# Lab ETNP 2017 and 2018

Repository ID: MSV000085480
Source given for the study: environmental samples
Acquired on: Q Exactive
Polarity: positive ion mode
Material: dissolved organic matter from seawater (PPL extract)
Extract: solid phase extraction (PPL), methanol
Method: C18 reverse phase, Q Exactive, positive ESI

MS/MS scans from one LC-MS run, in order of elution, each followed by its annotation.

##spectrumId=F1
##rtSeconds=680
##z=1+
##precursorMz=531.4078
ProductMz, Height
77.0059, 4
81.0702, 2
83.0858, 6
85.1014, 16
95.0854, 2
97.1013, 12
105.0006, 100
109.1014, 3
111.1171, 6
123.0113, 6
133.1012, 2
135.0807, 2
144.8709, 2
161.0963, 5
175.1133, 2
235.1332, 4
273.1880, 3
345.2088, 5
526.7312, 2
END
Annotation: Likely formula C30H58O5S ([M+H]+, ion C30H59O5S+). Class: Carboxylic acids and derivatives. Confidence 0.96.
Fragment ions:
- 345.2088: C18H33O4S+ (loss of C12H26O)
- 161.0963: C11H13O+
- 123.0113: C3H7O3S+
- 111.1171: C8H15+
- 105.0006: C3H5O2S+
- 97.1013: C7H13+
- 85.1014: C6H13+
- 83.0858: C6H11+
- 77.0059: C2H5OS+
Possible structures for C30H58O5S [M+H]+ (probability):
- 44% Didodecyl 3,3'-sulphinylbispropionate, CCCCCCCCCCCCOC(=O)CC[S+]([O-])CCC(=O)OCCCCCCCCCCCC
- 4% CCCCCCCCCCCCOC(=O)CCSCCC(=O)OCCCCCCC(O)CCCCC
- 3% CCCCCCCCCCCCOC(=O)CCSCC(O)C(=O)OCCCCCCCCCCCC
- 3% CCCCCCCCCCCCOC(=O)CCSCCC(=O)OCCCCCCCCCCCCO (in silico)
- 46% other

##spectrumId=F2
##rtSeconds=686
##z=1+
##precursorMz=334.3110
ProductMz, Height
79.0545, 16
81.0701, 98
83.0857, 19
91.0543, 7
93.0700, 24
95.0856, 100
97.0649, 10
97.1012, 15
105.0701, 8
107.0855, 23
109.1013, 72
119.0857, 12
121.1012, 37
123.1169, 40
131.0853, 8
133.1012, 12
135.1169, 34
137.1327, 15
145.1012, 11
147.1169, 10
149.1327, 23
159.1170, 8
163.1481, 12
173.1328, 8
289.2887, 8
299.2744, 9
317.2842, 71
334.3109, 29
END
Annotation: Ion formula C22H40NO+; adduct and structure open. Confidence 1.00.
Fragment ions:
- 334.3109: C22H40NO+ precursor
- 317.2842: C22H37O+ (loss of NH3)
- 299.2744: C22H35+ (loss of H2O + NH3)
- 289.2887: C21H37+ (loss of CH3NO)
- 173.1328: C13H17+ (loss of C9H23NO)
- 163.1481: C12H19+ (loss of C10H21NO)
- 159.1170: C12H15+ (loss of C10H25NO)
- 149.1327: C11H17+ (loss of C11H23NO)
- 147.1169: C11H15+ (loss of C11H25NO)
- 145.1012: C11H13+ (loss of C11H27NO)
- 137.1327: C10H17+ (loss of C12H23NO)
- 135.1169: C10H15+ (loss of C12H25NO)
- 133.1012: C10H13+
- 131.0853: C10H11+
- 123.1169: C9H15+
- 121.1012: C9H13+
- 119.0857: C9H11+
- 109.1013: C8H13+
- 107.0855: C8H11+
- 105.0701: C8H9+
- 97.1012: C7H13+
- 97.0649: C6H9O+
- 95.0856: C7H11+
- 93.0700: C7H9+
- 91.0543: C7H7+
- 83.0857: C6H11+
- 81.0701: C6H9+
- 79.0545: C6H7+

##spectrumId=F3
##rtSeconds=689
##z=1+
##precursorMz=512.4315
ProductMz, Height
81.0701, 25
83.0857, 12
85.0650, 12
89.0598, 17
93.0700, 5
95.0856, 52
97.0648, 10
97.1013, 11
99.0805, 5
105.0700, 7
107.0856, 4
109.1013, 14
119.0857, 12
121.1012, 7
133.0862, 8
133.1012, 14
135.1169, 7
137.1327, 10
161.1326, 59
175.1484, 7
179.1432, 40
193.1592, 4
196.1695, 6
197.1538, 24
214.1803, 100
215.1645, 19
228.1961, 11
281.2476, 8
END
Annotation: Ion formula C30H58NO5+; adduct and structure open. Confidence 0.96.
Fragment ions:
- 281.2476: C18H33O2+
- 228.1961: C13H26NO2+
- 215.1645: C12H23O3+
- 214.1803: C12H24NO2+
- 197.1538: C12H21O2+
- 196.1695: C12H22NO+
- 193.1592: C13H21O+
- 179.1432: C12H19O+
- 175.1484: C13H19+
- 161.1326: C12H17+
- 137.1327: C10H17+
- 135.1169: C10H15+
- 133.1012: C10H13+
- 121.1012: C9H13+
- 119.0857: C9H11+
- 109.1013: C8H13+
- 107.0856: C8H11+
- 105.0700: C8H9+
- 99.0805: C6H11O+
- 97.1013: C7H13+
- 97.0648: C6H9O+
- 95.0856: C7H11+
- 93.0700: C7H9+
- 85.0650: C5H9O+
- 83.0857: C6H11+
- 81.0701: C6H9+

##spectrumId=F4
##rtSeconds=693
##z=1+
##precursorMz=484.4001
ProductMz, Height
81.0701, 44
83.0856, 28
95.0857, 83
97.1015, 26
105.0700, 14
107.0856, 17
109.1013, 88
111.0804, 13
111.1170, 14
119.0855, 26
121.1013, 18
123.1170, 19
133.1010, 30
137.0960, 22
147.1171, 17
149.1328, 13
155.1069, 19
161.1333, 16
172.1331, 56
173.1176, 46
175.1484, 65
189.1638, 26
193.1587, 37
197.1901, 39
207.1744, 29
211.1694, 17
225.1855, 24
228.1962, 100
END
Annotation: Ion formula probably C28H54NO5+. Confidence 0.88.
Fragment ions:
- 228.1962: C13H26NO2+
- 225.1855: C14H25O2+
- 211.1694: C13H23O2+
- 207.1744: C14H23O+
- 197.1901: C13H25O+
- 193.1587: C13H21O+
- 189.1638: C14H21+
- 175.1484: C13H19+
- 173.1176: C9H17O3+
- 172.1331: C9H18NO2+
- 161.1333: C12H17+
- 155.1069: C9H15O2+
- 149.1328: C11H17+
- 147.1171: C11H15+
- 137.0960: C9H13O+
- 133.1010: C10H13+
- 123.1170: C9H15+
- 121.1013: C9H13+
- 119.0855: C9H11+
- 111.1170: C8H15+
- 111.0804: C7H11O+
- 109.1013: C8H13+
- 107.0856: C8H11+
- 105.0700: C8H9+
- 97.1015: C7H13+
- 95.0857: C7H11+
- 83.0856: C6H11+
- 81.0701: C6H9+

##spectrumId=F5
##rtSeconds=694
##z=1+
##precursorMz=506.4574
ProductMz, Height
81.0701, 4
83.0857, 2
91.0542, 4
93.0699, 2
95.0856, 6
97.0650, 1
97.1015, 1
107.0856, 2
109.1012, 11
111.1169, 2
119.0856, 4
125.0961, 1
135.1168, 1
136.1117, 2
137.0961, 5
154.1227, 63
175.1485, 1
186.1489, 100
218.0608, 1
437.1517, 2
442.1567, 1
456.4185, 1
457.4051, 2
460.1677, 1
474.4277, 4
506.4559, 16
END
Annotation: Likely formula C32H59NO3 ([M+H]+, ion C32H60NO3+). Confidence 0.91.
Fragment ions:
- 506.4559: C32H60NO3+ precursor
- 186.1489: C10H20NO2+
- 154.1227: C9H16NO+
- 137.0961: C9H13O+
- 109.1012: C8H13+
- 95.0856: C7H11+
- 81.0701: C6H9+
Possible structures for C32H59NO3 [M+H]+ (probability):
- 20% CCCCCCCCC=CCCCCCCCCCCCC(=O)NCC1(CC(=O)OC)CCCCC1 (in silico)
- 80% other

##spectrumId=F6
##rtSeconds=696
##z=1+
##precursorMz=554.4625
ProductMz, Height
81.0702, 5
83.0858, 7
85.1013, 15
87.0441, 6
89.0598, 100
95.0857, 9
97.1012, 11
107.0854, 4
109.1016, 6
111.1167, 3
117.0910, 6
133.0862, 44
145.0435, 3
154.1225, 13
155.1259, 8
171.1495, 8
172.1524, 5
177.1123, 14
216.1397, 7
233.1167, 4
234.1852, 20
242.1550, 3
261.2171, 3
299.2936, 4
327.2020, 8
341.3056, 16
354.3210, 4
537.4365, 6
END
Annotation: Likely formula C29H60O8 ([M+NH4]+, ion C29H64NO8+). Confidence 0.94.
Fragment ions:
- 537.4365: C29H61O8+ (loss of NH3)
- 327.2020: C14H31O8+
- 234.1852: C15H24NO+
- 154.1225: C9H16NO+
- 117.0910: C6H13O2+
- 109.1016: C8H13+
- 97.1012: C7H13+
- 95.0857: C7H11+
- 87.0441: C4H7O2+
- 85.1013: C6H13+
- 83.0858: C6H11+
- 81.0702: C6H9+
Possible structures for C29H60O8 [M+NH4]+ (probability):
- 41% CCCCCCCCCCCCCCCOCCOCCOCCOCCOCCOCCOCCO
- 4% CC(C)CCCC(C)CCCC(C)CCOCCOCCOCCOCCOCCOCCOCCO
- 55% other

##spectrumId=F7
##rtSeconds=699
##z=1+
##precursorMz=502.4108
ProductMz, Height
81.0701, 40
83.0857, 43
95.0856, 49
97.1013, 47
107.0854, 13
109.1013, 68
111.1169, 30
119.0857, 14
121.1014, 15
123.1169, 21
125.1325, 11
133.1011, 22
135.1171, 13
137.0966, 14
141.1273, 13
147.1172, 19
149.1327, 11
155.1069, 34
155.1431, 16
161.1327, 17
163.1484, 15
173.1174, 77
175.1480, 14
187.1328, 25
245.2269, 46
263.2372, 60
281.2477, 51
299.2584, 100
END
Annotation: Ion formula C28H56NO6+; adduct and structure open. Confidence 0.95.
Fragment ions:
- 299.2584: C18H35O3+
- 281.2477: C18H33O2+
- 263.2372: C18H31O+
- 245.2269: C18H29+
- 187.1328: C10H19O3+
- 175.1480: C13H19+
- 173.1174: C9H17O3+
- 163.1484: C12H19+
- 161.1327: C12H17+
- 155.1431: C10H19O+
- 155.1069: C9H15O2+
- 149.1327: C11H17+
- 147.1172: C11H15+
- 141.1273: C9H17O+
- 137.0966: C9H13O+
- 135.1171: C10H15+
- 133.1011: C10H13+
- 125.1325: C9H17+
- 123.1169: C9H15+
- 121.1014: C9H13+
- 119.0857: C9H11+
- 111.1169: C8H15+
- 109.1013: C8H13+
- 107.0854: C8H11+
- 97.1013: C7H13+
- 95.0856: C7H11+
- 83.0857: C6H11+
- 81.0701: C6H9+

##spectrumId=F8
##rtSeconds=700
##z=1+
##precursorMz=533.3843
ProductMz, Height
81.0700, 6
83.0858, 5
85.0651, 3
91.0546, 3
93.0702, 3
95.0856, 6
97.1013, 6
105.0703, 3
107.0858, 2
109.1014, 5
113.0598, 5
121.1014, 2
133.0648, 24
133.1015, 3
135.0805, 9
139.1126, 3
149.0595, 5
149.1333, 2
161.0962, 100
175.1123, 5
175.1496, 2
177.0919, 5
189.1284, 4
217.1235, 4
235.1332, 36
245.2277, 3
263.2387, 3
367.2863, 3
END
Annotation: Ion formula C32H53O6+; adduct and structure open. Confidence 0.94.
Fragment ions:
- 235.1332: C14H19O3+
- 217.1235: C14H17O2+
- 189.1284: C13H17O+
- 177.0919: C11H13O2+
- 175.1123: C12H15O+
- 161.0962: C11H13O+
- 149.0595: C9H9O2+
- 135.0805: C9H11O+
- 133.0648: C9H9O+
- 113.0598: C6H9O2+
- 109.1014: C8H13+
- 97.1013: C7H13+
- 95.0856: C7H11+
- 83.0858: C6H11+
- 81.0700: C6H9+

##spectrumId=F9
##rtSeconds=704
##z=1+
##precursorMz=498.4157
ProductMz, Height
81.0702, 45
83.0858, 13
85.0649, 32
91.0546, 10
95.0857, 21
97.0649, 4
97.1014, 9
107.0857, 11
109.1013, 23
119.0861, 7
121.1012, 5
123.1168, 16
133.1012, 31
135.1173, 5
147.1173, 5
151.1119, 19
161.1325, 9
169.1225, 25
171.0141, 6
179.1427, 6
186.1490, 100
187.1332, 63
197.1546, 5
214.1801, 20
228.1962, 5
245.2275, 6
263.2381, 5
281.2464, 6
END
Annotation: Ion formula probably C29H56NO5+. Confidence 0.81.
Fragment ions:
- 263.2381: C18H31O+
- 245.2275: C18H29+
- 228.1962: C13H26NO2+
- 214.1801: C12H24NO2+
- 197.1546: C12H21O2+
- 187.1332: C10H19O3+
- 186.1490: C10H20NO2+
- 179.1427: C12H19O+
- 169.1225: C10H17O2+
- 161.1325: C12H17+
- 151.1119: C10H15O+
- 147.1173: C11H15+
- 135.1173: C10H15+
- 133.1012: C10H13+
- 123.1168: C9H15+
- 121.1012: C9H13+
- 119.0861: C9H11+
- 109.1013: C8H13+
- 107.0857: C8H11+
- 97.1014: C7H13+
- 97.0649: C6H9O+
- 95.0857: C7H11+
- 91.0546: C7H7+
- 85.0649: C5H9O+
- 83.0858: C6H11+
- 81.0702: C6H9+

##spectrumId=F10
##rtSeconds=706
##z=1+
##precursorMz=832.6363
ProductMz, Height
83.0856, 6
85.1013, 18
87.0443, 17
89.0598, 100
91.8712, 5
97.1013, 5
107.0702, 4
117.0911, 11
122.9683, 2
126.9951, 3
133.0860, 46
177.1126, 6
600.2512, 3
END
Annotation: Likely formula C42H86O14 ([M+NH4]+, ion C42H90NO14+). Class: Organooxygen compounds. Confidence 0.94.
Fragment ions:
- 177.1126: C8H17O4+
- 133.0860: C6H13O3+
- 117.0911: C6H13O2+
- 107.0702: C4H11O3+
- 97.1013: C7H13+
- 89.0598: C4H9O2+
- 87.0443: C4H7O2+
- 85.1013: C6H13+
- 83.0856: C6H11+
Possible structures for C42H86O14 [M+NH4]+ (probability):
- 30% CCCCCCCCCCCCCCCCOCCOCCOCCOCCOCCOCCOCCOCCOCCOCCOCCOCCOCCO
- 70% other

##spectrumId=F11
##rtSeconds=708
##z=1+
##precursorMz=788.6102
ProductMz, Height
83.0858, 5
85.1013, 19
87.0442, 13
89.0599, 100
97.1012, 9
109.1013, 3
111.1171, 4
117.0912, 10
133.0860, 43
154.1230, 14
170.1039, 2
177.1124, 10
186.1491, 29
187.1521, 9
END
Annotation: Ion formula C40H86NO13+; adduct and structure open. Class: Organooxygen compounds. Confidence 0.99.
Fragment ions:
- 186.1491: C10H20NO2+
- 177.1124: C8H17O4+
- 154.1230: C9H16NO+
- 133.0860: C6H13O3+
- 117.0912: C6H13O2+
- 97.1012: C7H13+
- 89.0599: C4H9O2+
- 87.0442: C4H7O2+
- 85.1013: C6H13+
- 83.0858: C6H11+

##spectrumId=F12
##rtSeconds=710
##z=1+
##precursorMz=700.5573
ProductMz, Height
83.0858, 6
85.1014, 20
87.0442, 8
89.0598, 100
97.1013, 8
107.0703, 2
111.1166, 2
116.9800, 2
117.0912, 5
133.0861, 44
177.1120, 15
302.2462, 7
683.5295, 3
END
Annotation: Likely formula C36H74O11 ([M+NH4]+, ion C36H78NO11+). Class: Organooxygen compounds. Confidence 0.96.
Fragment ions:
- 177.1120: C8H17O4+
- 133.0861: C6H13O3+
- 117.0912: C6H13O2+
- 97.1013: C7H13+
- 89.0598: C4H9O2+
- 87.0442: C4H7O2+
- 85.1014: C6H13+
- 83.0858: C6H11+
Possible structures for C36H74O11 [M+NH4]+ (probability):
- 50% CCCCCCCCCCCCCCCCOCCOCCOCCOCCOCCOCCOCCOCCOCCOCCO
- 50% other
